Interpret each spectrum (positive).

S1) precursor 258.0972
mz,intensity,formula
258.097,100,C11H16NO6+ precursor
128.071,88,C6H10NO2+
212.092,55,C10H14NO4+ loss of CH2O2
82.065,19,C5H8N+
85.028,14,C4H5O2+
230.103,8,C10H16NO5+ loss of CO
131.034,6,C5H7O4+
84.044,4,C4H6NO+
C11H16NO6+; most likely C11H15NO6 as [M+H]+. No structure assigned. (p = 0.76). Observed at 168 s.
Ranked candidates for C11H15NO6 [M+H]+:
2-(2,7-dioxoazepan-1-yl)pentanedioic acid, O=C(O)CCC(C(=O)O)N1C(=O)CCCCC1=O: 0.44
2-(4-methyl-2,6-dioxopiperidin-1-yl)pentanedioic acid, CC1CC(=O)N(C(CCC(=O)O)C(=O)O)C(=O)C1: 0.08
other: 0.48

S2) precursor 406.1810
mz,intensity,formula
203.103,100,C8H15N2O4+
126.055,54,C6H8NO2+
204.087,36,C8H14NO5+
116.071,23,
186.076,19,C8H12NO4+
138.055,12,C7H8NO2+
144.065,11,C6H10NO3+
60.045,7,
185.092,6,
168.066,5,C8H10NO3+
84.045,5,C4H6NO+
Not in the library, but it fragments like Aspartylglycosamine (CC(=O)NC1C(NC(=O)CC(N)C(=O)O)OC(CO)C(O)C1O) offset by +70.0419 = +C4H6O. Ion C16H28N3O9+, neutral C16H27N3O9. The scaffold is a hypothesis. Observed at 168 s.

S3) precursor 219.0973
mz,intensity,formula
130.050,100,C5H8NO3+ loss of C3H7NO2
84.044,38,C4H6NO+
184.060,37,C8H10NO4+ loss of H2O + NH3
90.055,12,C3H8NO2+
202.071,7,C8H12NO5+ loss of NH3
219.100,6,C8H15N2O5+ precursor
173.091,5,
147.076,5,C5H11N2O3+ loss of C3H4O2
201.087,5,C8H13N2O4+ loss of H2O
C8H15N2O5+; most likely C8H14N2O5 as [M+H]+. No structure assigned. (p = 0.98). Observed at 168 s.
Ranked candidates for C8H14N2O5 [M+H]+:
N-lactoylglutamine, CC(O)C(=O)NC(CCC(N)=O)C(=O)O: 0.49
other: 0.51

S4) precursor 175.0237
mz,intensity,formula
129.018,100,C5H5O4+ loss of CH2O2
139.003,73,
157.013,25,C6H5O5+ loss of H2O
68.997,18,C3HO2+
111.008,18,C5H3O3+ loss of CH2O2 + H2O
87.008,10,C3H3O3+ loss of C3H4O3
115.003,9,C4H3O4+ loss of C2H4O2
107.887,5,
55.913,4,
Composition C6H7O6+; not identified further. (p = 1.00). Observed at 170 s.

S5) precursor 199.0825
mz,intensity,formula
181.072,100,C7H9N4O2+ loss of H2O
157.072,30,C5H9N4O2+ loss of C2H2O
74.096,11,
100.076,4,
C7H11N4O3+; most likely C7H10N4O3 as [M+H]+. No structure assigned. (p = 1.00). Observed at 170 s.
Ranked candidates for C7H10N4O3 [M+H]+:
5-Acetylamino-6-amino-3-methyluracil, CC(=O)Nc1c(N)[nH]c(=O)n(C)c1=O: 0.30
6-amino-5[N-methylformylamino]-1-methyluracil, CC(=O)Nc1c(O)nc(=O)n(C)c1N: 0.05
2-hydroxy-1,7-dimethyl-3,9-dihydro-2H-purine-6,8-dione, CN1C(=O)c2c([nH]c(=O)n2C)NC1O: 0.04
other: 0.61

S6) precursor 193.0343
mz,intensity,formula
129.018,100,C5H5O4+ loss of CH2O2 + H2O
157.013,39,C6H5O5+ loss of 2 H2O
139.003,32,
147.029,9,C5H7O5+ loss of CH2O2
68.997,4,C3HO2+
111.008,4,C5H3O3+ loss of CH6O4
Citric acid, C6H8O7, [M+H]+, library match (level 2). SMILES O=C(O)CC(O)(CC(=O)O)C(=O)O. Observed at 171 s.

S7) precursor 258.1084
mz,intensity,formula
128.071,100,C6H10NO2+
84.044,98,C4H6NO+
126.066,76,C5H8N3O+
212.091,64,
241.082,47,C10H13N2O5+ loss of NH3
130.050,46,C5H8NO3+
129.066,24,C5H9N2O2+
223.071,23,C10H11N2O4+ loss of H2O + NH3
82.065,23,C5H8N+
85.028,20,C4H5O2+
195.076,14,C9H11N2O3+ loss of CH5NO2
147.076,12,C5H11N2O3+
213.086,10,C9H13N2O4+ loss of CH3NO
230.102,10,
240.100,8,
131.034,7,C5H7O4+
167.082,6,C8H11N2O2+ loss of C2H5NO3
166.086,4,
C10H16N3O5+; most likely C10H15N3O5 as [M+H]+. No structure assigned. (p = 0.91). Observed at 171 s.

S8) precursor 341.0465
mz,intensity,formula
220.027,100,C7H10NO5S+
222.043,31,C7H12NO5S+
341.047,25,C10H17N2O7S2+ precursor
241.031,24,C6H13N2O4S2+
151.983,18,
177.999,17,
153.999,15,
122.027,12,C3H8NO2S+
170.045,10,C7H8NO4+
202.017,10,C7H8NO4S+
195.026,7,
120.011,7,C3H6NO2S+
88.039,6,C3H6NO2+
223.020,5,C6H11N2O3S2+
204.032,5,C7H10NO4S+
295.041,5,C9H15N2O5S2+ loss of CH2O2
74.006,4,C2H4NS+
120.995,4,
C10H17N2O7S2+; most likely C10H16N2O7S2 as [M+H]+. No structure assigned. (p = 1.00). Observed at 173 s.
Ranked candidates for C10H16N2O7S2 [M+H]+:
NC(CSSCC(NC(=O)CCC(=O)O)C(=O)O)C(=O)O (in silico): 0.20
other: 0.80

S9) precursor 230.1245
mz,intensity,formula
230.125,100,C8H16N5O3+ precursor
188.103,85,C7H14N3O3+ loss of CH2N2
213.098,48,C8H13N4O3+ loss of NH3
Composition C8H16N5O3+; not identified further. (p = 0.95). Observed at 174 s.

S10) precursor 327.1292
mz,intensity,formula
156.077,100,C6H10N3O2+
110.071,72,C5H8N3+
327.130,49,C13H19N4O6+ precursor
227.113,17,
281.124,14,C12H17N4O4+ loss of CH2O2
172.060,13,C7H10NO4+
309.120,11,C13H17N4O5+ loss of H2O
210.088,8,C9H12N3O3+
154.050,5,
263.114,5,C12H15N4O3+ loss of CH2O2 + H2O
181.108,3,
Level 3: related to the [M+H]+ ion of N-Acetylhistidine, CC(=O)NC(Cc1cnc[nH]1)C(=O)O, with +C5H7NO3 (+129.0426 Da). That gives C13H18N4O6 ([M+H]+). The scaffold is a hypothesis. Observed at 174 s.

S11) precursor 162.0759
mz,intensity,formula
126.055,100,C6H8NO2+ loss of 2 H2O
144.066,61,C6H10NO3+ loss of H2O
98.060,17,C5H8NO+ loss of CH2O2 + H2O
62.060,11,
101.023,9,
162.076,9,C6H12NO4+ precursor
116.071,6,C5H10NO2+ loss of CH2O2
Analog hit: a known compound | CCNC(C(=O)O)C(C)O | [M+H]+ | delta +13.9793 | +O -H2. Likely C6H11NO4, observed as [M+H]+. The formula is firmer than the structure. Observed at 177 s.

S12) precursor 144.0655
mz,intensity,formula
126.055,100,C6H8NO2+ loss of H2O
144.066,93,C6H10NO3+ precursor
98.060,45,C5H8NO+ loss of CH2O2
85.028,34,C4H5O2+ loss of C2H5NO
98.096,22,
60.045,9,C2H6NO+ loss of C4H4O2
55.055,7,C4H7+ loss of C2H3NO3
55.018,6,C3H3O+ loss of C3H7NO2
116.071,4,
70.065,4,C4H8N+ loss of C2H2O3
99.044,4,
127.095,3,
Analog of 5-aminolevulinic acid (NCC(=O)CCC(=O)O); mass difference +12.0000, +C. Formula C6H9NO3, [M+H]+. The scaffold is a hypothesis. Possibly an in-source product of S11. Observed at 177 s.

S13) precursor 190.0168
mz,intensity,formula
110.060,100,C6H8NO+ loss of SO3
144.113,43,
190.017,18,C6H8NO4S+ precursor
85.065,5,
148.097,4,
C6H8NO4S+; most likely C6H7NO4S as [M+H]+. No structure assigned. (p = 0.96). Observed at 180 s.

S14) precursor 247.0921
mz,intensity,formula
130.050,100,C5H8NO3+
118.050,61,C4H8NO3+
84.044,37,C4H6NO+
212.055,30,C9H10NO5+ loss of H2O + NH3
184.060,21,C8H10NO4+ loss of CH5NO2
166.050,18,C8H8NO3+ loss of CH7NO3
184.097,17,
84.081,17,C5H10N+
138.055,14,C7H8NO2+
129.066,13,
147.076,12,C5H11N2O3+
229.082,12,C9H13N2O5+ loss of H2O
101.023,11,C4H5O3+
100.039,9,C4H6NO2+
247.094,8,C9H15N2O6+ precursor
201.087,7,
230.066,6,C9H12NO6+ loss of NH3
130.086,6,C6H12NO2+
Level 3: related to the [M+H]+ ion of .gamma.-Glutamyl-L-glutamic Acid, NC(CCC(=O)NC(CCC(=O)O)C(=O)O)C(=O)O, with -CH2O (-30.0106 Da). That gives C9H14N2O6 ([M+H]+). The formula is firmer than the structure. Observed at 181 s.

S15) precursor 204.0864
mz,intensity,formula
186.076,100,C8H12NO4+ loss of H2O
204.087,31,C8H14NO5+ precursor
142.050,26,C6H8NO3+ loss of C2H6O2
130.050,22,C5H8NO3+ loss of C3H6O2
60.045,19,C2H6NO+
85.028,13,C4H5O2+
114.055,12,C5H8NO2+ loss of C3H6O3
84.044,11,C4H6NO+
140.071,7,C7H10NO2+ loss of CH2O2 + H2O
168.065,7,C8H10NO3+ loss of 2 H2O
186.022,5,
126.055,4,C6H8NO2+ loss of C2H6O3
158.081,4,C7H12NO3+ loss of CH2O2
145.050,4,
Composition C8H14NO5+; not identified further. (p = 1.00). Observed at 182 s.

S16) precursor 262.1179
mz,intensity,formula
156.077,100,C6H10N3O2+
107.049,47,C7H7O+
110.071,22,C5H8N3+
134.045,8,
88.039,5,C3H6NO2+
C13H16N3O3+; most likely C13H15N3O3 as [M+H]+. No structure assigned. (p = 0.98). Observed at 182 s.

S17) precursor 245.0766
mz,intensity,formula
134.045,100,C4H8NO4+
84.044,54,C4H6NO+
245.077,21,C9H13N2O6+ precursor
70.065,20,C4H8N+
227.066,15,C9H11N2O5+ loss of H2O
181.061,13,C8H9N2O3+ loss of CH2O2 + H2O
88.039,13,C3H6NO2+
116.034,8,C4H6NO3+
199.071,6,C8H11N2O4+ loss of CH2O2
155.082,4,
182.045,4,
209.056,3,
C9H13N2O6+; most likely C9H12N2O6 as [M+H]+. No structure assigned. (p = 0.87). Observed at 183 s.
Ranked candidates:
PyroGlu-Asp, O=C(O)CC(NC(=O)C1CCC(=O)N1)C(=O)O as [M+H]+: 0.50
NC(CCC(=O)O)C(=O)NC(CC(=O)O)C(=O)O as [M+H-H2O]+: 0.04
other: 0.46

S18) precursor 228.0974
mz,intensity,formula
228.098,100,C9H14N3O4+ precursor
166.097,96,C8H12N3O+ loss of CH2O3
138.103,32,C7H12N3+ loss of C2H2O4
70.065,31,C4H8N+
182.092,9,C8H12N3O2+ loss of CH2O2
71.049,9,C4H7O+
114.066,8,C4H8N3O+
184.108,8,C8H14N3O2+ loss of CO2
154.098,3,
C9H14N3O4+; most likely C9H13N3O4 as [M+H]+. No structure assigned. (p = 0.77). Observed at 184 s.

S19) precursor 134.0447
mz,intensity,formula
74.024,100,C2H4NO2+ loss of C2H4O2
88.039,76,C3H6NO2+ loss of CH2O2
116.034,11,C4H6NO3+ loss of H2O
134.045,7,C4H8NO4+ precursor
74.938,3,
Composition C4H8NO4+; not identified further. (p = 1.00). Observed at 189 s.

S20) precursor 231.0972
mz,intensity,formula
116.071,100,C5H10NO2+
185.092,98,C8H13N2O3+ loss of CH2O2
231.098,60,C9H15N2O5+ precursor
70.065,39,C4H8N+
70.029,13,C3H4NO+
74.024,7,C2H4NO2+
88.039,5,C3H6NO2+
144.011,5,
141.995,4,
213.086,3,
C9H15N2O5+; most likely C9H14N2O5 as [M+H]+. No structure assigned. (p = 0.99). Observed at 190 s.
Ranked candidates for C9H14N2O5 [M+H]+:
Aspartyl-proline, NC(CC(=O)O)C(=O)N1CCCC1C(=O)O: 0.16
NC(CC(=O)N1CCCC1C(=O)O)C(=O)O (in silico): 0.11
other: 0.73

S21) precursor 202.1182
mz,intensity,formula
202.119,100,C8H16N3O3+ precursor
184.108,21,C8H14N3O2+ loss of H2O
132.066,11,C5H10NO3+ loss of C3H6N2
70.065,8,C4H8N+
114.055,7,C5H8NO2+ loss of C3H8N2O
71.061,6,C3H7N2+
140.118,3,C7H14N3+ loss of CH2O3
84.044,2,C4H6NO+
158.128,2,C7H16N3O+ loss of CO2
173.985,2,
71.049,2,C4H7O+
88.075,2,C4H10NO+
115.039,1,C5H7O3+ loss of C3H9N3
91.973,1,
170.178,1,
139.979,1,
C8H16N3O3+; most likely C8H15N3O3 as [M+H]+. No structure assigned. (p = 0.74). Observed at 190 s.
Ranked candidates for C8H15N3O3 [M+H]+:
2-Oxo-5-(3,3-dimethylguanidine-1-yl)pentanoic acid, CN(C)C(N)=NCCCC(=O)C(=O)O: 0.21
5-(3,3'-dimethylguanidino)-2-oxopentanoate, CN=C(NC)NCCCC(=O)C(=O)O: 0.09
other: 0.70

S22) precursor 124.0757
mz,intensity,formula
124.076,100,C7H10NO+ precursor
96.044,25,C5H6NO+ loss of C2H4
80.050,1,C5H6N+ loss of C2H4O
68.049,1,C4H6N+ loss of C3H4O
64.927,1,
112.039,1,
Composition C7H10NO+; not identified further. (p = 1.00). Observed at 192 s.

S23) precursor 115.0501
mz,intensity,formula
87.055,100,C3H7N2O+ loss of CO
115.050,44,C4H7N2O2+ precursor
55.935,21,
69.034,10,
72.937,8,
59.049,8,C3H7O+ loss of CN2O
87.008,7,
73.938,6,
87.092,6,
70.065,5,
97.029,5,
90.948,5,
73.930,5,
55.018,4,C3H3O+ loss of CH4N2O
91.948,4,
72.044,4,C3H6NO+ loss of HNCO
92.057,4,
C4H7N2O2+; most likely C4H6N2O2 as [M+H]+. No structure assigned. (p = 0.97). Observed at 203 s.
Ranked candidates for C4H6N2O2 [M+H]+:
2,5-Diketopiperazine, OC1=NCC(O)=NC1: 0.07
Dioxy-creatinine, CN1CC(O)=NC1=O: 0.07
other: 0.86

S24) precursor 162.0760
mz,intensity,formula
120.066,100,C4H10NO3+ loss of C2H2O
74.060,63,C3H8NO+ loss of C3H4O3
76.039,63,C2H6NO2+ loss of C4H6O2
102.055,55,C4H8NO2+ loss of C2H4O2
116.053,35,
56.050,22,C3H6N+
144.066,17,C6H10NO3+ loss of H2O
87.044,13,C4H7O2+ loss of C2H5NO2
120.011,11,
62.060,9,C2H8NO+
98.060,9,C5H8NO+ loss of CH2O2 + H2O
101.060,8,C5H9O2+ loss of CH3NO2
162.076,7,C6H12NO4+ precursor
69.034,6,C4H5O+ loss of C2H7NO3
90.037,6,
75.026,5,
116.070,5,C5H10NO2+ loss of CH2O2
73.011,5,
C6H12NO4+; most likely C6H11NO4 as [M+H]+. No structure assigned. (p = 0.97). Observed at 205 s.
Ranked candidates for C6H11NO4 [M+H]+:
3-hydroxybutyroyl glycine, CC(O)CC(=O)NCC(=O)O: 0.17
other: 0.83

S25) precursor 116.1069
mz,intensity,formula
116.107,100,C6H14NO+ precursor
84.081,40,C5H10N+ loss of CH4O
99.104,29,
74.060,23,C3H8NO+ loss of C3H6
70.065,13,C4H8N+ loss of C2H6O
98.096,9,C6H12N+ loss of H2O
74.938,6,
72.937,5,
92.948,3,
56.050,3,C3H6N+ loss of C3H8O
56.943,3,
90.948,3,
113.964,2,
98.060,2,
88.059,1,
101.084,1,
Composition C6H14NO+; not identified further. (p = 1.00). Observed at 206 s.

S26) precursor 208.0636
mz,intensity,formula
191.037,100,C7H11O4S+ loss of NH3
163.006,70,C5H7O4S+ loss of C2H7N
208.064,9,C7H14NO4S+ precursor
113.023,6,C5H5O3+ loss of C2H9NOS
113.964,6,
190.108,5,
184.954,4,
64.996,3,
83.102,3,
Composition C7H14NO4S+; not identified further. Another ion of the same compound would help confirm this. (p = 0.96). Observed at 207 s.

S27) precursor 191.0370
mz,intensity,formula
163.006,100,C5H7O4S+ loss of C2H4
113.023,19,C5H5O3+ loss of C2H6OS
117.000,19,C4H5O2S+ loss of C3H6O2
61.011,9,C2H5S+
85.029,9,C4H5O2+
191.036,8,C7H11O4S+ precursor
155.016,4,C7H7O2S+ loss of 2 H2O
111.064,4,
102.985,3,
Composition C7H11O4S+; not identified further. (p = 0.98). Observed at 207 s.

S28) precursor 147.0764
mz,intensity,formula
86.060,100,C4H8NO+ loss of CH3NO2
128.951,50,
88.969,8,
123.965,7,
55.935,7,
87.044,6,C4H7O2+ loss of CH4N2O
101.079,5,
119.030,4,
69.034,4,
137.040,3,
130.050,3,
C5H11N2O3+; most likely C5H10N2O3 as [M+H]+. No structure assigned. Class: Carboxylic acids and derivatives. (p = 0.91). Observed at 207 s.

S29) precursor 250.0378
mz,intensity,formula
186.022,100,C7H8NO3S+ loss of CH2O2 + H2O
204.033,42,C7H10NO4S+ loss of CH2O2
250.037,17,C8H12NO6S+ precursor
158.027,9,C6H8NO2S+ loss of C2H4O4
140.016,8,C6H6NOS+
128.034,6,C5H6NO3+
232.027,5,C8H10NO5S+ loss of H2O
146.045,4,C5H8NO4+
Level 3: related to the [M+H]+ ion of a known compound, O=C(O)CCC(NC(CS)C(=O)O)C(=O)O, with -H2 (-2.0157 Da). That gives C8H11NO6S ([M+H]+). Probably two fewer hydrogens (one more ring or double bond); the site is not known. The link is tentative. Observed at 207 s.

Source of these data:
Organism: Homo sapiens
Preparation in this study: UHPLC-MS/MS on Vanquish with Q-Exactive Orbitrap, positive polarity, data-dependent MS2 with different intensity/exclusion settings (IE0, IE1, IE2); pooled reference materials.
Treatment: nonsmokers
Material: urine
Method: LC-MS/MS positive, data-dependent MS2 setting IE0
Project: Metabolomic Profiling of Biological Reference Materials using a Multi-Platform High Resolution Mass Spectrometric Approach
